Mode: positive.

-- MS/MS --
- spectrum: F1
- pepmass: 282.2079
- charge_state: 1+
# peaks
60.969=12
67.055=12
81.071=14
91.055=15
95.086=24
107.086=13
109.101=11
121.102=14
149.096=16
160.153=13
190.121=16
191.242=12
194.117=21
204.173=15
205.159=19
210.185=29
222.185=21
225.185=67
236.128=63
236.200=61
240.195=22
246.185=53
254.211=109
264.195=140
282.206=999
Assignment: Best ion formula, uncertain: C16H28NO3+. It comes off at 36.4 min.

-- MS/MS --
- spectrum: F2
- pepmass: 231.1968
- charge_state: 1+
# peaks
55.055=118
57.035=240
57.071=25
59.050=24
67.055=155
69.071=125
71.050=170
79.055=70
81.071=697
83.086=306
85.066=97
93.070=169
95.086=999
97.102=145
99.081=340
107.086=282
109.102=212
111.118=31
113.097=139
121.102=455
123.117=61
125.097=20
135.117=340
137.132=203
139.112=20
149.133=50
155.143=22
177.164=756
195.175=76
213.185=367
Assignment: Assigned ions: 213.185 C13H25O2+, 177.164 C13H21+, 121.102 C9H13+, 99.081 C6H11O+, 95.086 C7H11+, 81.071 C6H9+. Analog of 12-Hydroxy lauric acid (O=C(O)CCCCCCCCCCCO); mass difference +14.0157, +CH2. Likely C13H26O3, observed as [M+H]+. Likely change: one more CH2 (methylated form or homolog). The scaffold is a hypothesis. It comes off at 36.2 min.

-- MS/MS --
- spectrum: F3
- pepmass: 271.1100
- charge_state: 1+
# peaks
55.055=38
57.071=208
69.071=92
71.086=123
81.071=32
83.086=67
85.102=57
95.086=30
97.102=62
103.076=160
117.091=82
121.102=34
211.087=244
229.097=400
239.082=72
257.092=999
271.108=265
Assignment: Peaks explained: 257.092 C14H13N2O3+, 229.097 C13H13N2O2+. Likely formula C15H14N2O3 ([M+H]+, ion C15H15N2O3+). It comes off at 36.5 min.
Ranked candidates for C15H14N2O3 [M+H]+: Sphecoline C, COC(=O)c1cc2c([nH]c3ccccc32)c(C(C)O)n1 0.13 | COC(=O)c1cc2c([nH]c3ccccc32)c(CCO)n1 (in silico) 0.04 | something else 0.83

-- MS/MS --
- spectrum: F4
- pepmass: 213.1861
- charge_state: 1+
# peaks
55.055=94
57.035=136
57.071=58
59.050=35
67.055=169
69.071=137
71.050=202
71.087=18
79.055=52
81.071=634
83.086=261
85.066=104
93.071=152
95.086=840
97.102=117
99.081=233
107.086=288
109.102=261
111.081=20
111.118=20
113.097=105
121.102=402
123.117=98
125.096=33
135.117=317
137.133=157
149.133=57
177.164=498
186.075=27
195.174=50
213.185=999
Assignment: Fragment formulas: 177.164 C13H21+, 135.117 C10H15+, 109.102 C8H13+, 107.086 C8H11+, 95.086 C7H11+, 81.071 C6H9+. The ion is C13H25O2+. May be an in-source fragment of F2. It comes off at 36.2 min.

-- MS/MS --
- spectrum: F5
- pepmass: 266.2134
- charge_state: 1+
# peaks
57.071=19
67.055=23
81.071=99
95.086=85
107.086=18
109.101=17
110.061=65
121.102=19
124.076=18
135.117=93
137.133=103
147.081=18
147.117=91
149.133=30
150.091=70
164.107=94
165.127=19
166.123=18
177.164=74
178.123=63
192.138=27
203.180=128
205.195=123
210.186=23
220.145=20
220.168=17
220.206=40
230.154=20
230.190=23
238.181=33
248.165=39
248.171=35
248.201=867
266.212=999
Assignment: Fragment formulas: 248.201 C16H26NO+, 205.195 C15H25+, 203.180 C15H23+. The ion is C16H28NO2+. It comes off at 36.3 min.

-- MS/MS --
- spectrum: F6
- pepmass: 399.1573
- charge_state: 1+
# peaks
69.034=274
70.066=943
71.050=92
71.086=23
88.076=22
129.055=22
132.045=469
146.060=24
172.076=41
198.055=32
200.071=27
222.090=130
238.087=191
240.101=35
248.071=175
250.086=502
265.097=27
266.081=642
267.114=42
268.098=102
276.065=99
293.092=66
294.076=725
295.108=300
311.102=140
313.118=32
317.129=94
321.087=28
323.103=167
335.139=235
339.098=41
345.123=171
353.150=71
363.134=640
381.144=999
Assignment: Main product ions: 381.144 C21H21N2O5+, 363.134 C21H19N2O4+, 294.076 C17H12NO4+, 266.081 C16H12NO3+, 250.086 C16H12NO2+, 70.066 C4H8N+. Likely formula C21H22N2O6 ([M+H]+, ion C21H23N2O6+). It comes off at 36.4 min.

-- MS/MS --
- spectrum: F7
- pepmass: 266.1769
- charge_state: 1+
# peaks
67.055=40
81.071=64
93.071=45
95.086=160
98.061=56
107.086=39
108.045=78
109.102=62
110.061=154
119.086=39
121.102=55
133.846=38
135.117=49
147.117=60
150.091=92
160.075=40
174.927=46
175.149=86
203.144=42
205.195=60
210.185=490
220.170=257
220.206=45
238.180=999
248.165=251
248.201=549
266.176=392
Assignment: Assigned ions: 238.180 C14H24NO2+, 210.185 C13H24NO+. The ion is C15H24NO3+. It comes off at 36.4 min.

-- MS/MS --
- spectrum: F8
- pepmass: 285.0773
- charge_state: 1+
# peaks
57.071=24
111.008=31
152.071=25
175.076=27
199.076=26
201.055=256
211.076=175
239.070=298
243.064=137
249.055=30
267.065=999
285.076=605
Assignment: Losses: H2O (water) to 267.065. [M+H]+, C16H12O5, Cc1cc(O)c2c(O)cccc2c1-c1cc(=O)cc(O)o1, 2-(4,5-dihydroxy-2-methylnaphthalen-1-yl)-6-hydroxypyran-4-one [level 2] Alternative with the same formula: Dehydromutactin (Cc1cc(O)c2c(O)cccc2c1-c1cc(O)cc(=O)o1). Compound class: Benzenoids > Naphthalenes. It comes off at 36.2 min.

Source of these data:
Source: Streptomyces coelicolor
MS platform: Diones UltiMate 3000
Preparation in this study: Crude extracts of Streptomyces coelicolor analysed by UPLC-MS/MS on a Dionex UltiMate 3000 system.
Project: Streptomyces data August 2019
